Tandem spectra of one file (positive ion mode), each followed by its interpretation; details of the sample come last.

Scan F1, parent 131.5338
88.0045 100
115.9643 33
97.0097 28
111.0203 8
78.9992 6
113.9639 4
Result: No confident match or formula. Observed at 619 s.

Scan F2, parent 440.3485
99.0806 100 C6H11O+
98.0966 98 C6H12N+
213.1238 83 C10H17N2O3+
116.1073 74 C6H14NO+
87.0555 27 C3H7N2O+
57.0704 11 C4H9+
95.0857 8 C7H11+
81.0703 7 C6H9+
211.2067 7 C14H27O+
423.3236 5 C24H43N2O4+
71.0858 5 C5H11+
109.1014 5 C8H13+
325.2496 5 C18H33N2O3+
123.1173 4 C9H15+
Result: Tentative composition C24H46N3O4+. Estimated probability 0.65. Observed at 595 s.
Chance of each structure for C24H45N3O4 [M+H]+: 0.13 N1-((S)-5-oxohexan-2-yl)-2-tetradecanamidosuccinamide, CCCCCCCCCCCCCC(=O)NC(CC(N)=O)C(=O)NC(C)CCC(C)=O | 0.87 other

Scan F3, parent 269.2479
109.1015 100 C8H13+
123.1171 70 C9H15+
69.0703 65 C5H9+
95.0857 43 C7H11+
137.1327 42 C10H17+
83.0858 34 C6H11+
127.1120 27 C8H15O+
149.1326 27
191.1799 23 C14H23+
111.1172 22 C8H15+
121.1014 21 C9H13+
163.1484 21
97.1015 21 C7H13+
81.0700 20 C6H9+
135.1172 18 C10H15+
233.2267 17 C17H29+
107.0854 16 C8H11+
269.2466 16 C17H33O2+ precursor
228.2330 16
177.1641 12
85.0651 12 C5H9O+
55.0549 11 C4H7+
57.0705 11 C4H9+
151.1485 9 C11H19+
125.1327 7 C9H17+
67.0548 7 C5H7+
193.1960 7 C14H25+
93.0704 5 C7H9+
184.0995 4
Result: Likely formula C17H32O2 ([M+H]+, ion C17H33O2+). Estimated probability 0.86. Observed at 615 s.
Chance of each structure for C17H32O2 [M+H]+: 0.16 CC(O)CC1C(C)(O)CCC2C(C)(C)CCCC21C | 0.84 other

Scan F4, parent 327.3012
99.0919 100 C5H11N2+
100.0759 52 C5H10NO+
268.2641 42 C17H34NO+
117.1024 18 C5H13N2O+
299.3063 17 C18H39N2O+
327.3021 9 C19H39N2O2+ precursor
282.2798 4 C18H36NO+
Result: Likely formula C19H38N2O2 ([M+H]+, ion C19H39N2O2+). Estimated probability 0.94. Observed at 615 s.
Chance of each structure for C19H38N2O2 [M+H]+: 0.07 CCCCCCCCCCCCCC(=O)NCCCCNC=O (in silico) | 0.03 CCCCCCCCCCCCCC(=O)NCCCNC(C)=O (in silico) | 0.03 CCCCCCCCCCCCCC(=O)NCCCN(C)C=O (in silico) | 0.87 other

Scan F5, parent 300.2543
90.0552 100 C3H8NO2+
282.2438 22 C17H32NO2+
72.0448 12 C3H6NO+
57.0705 8 C4H9+
211.2064 7 C14H27O+
300.2532 7 C17H34NO3+ precursor
95.0859 7 C7H11+
71.0860 6 C5H11+
85.1013 5 C6H13+
109.1016 4 C8H13+
240.2330 4 C15H30NO+
Result: Likely formula C17H33NO3 ([M+H]+, ion C17H34NO3+). Likely class: Carboxylic acids and derivatives. Estimated probability 0.98. Observed at 612 s.
Chance of each structure for C17H33NO3 [M+H]+: 0.37 3-(tetradecanoylamino)propanoic acid, CCCCCCCCCCCCCC(=O)NCCC(=O)O | 0.63 other

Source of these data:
Source given for the study: AH 48
Instrument: Q Exactive
Project: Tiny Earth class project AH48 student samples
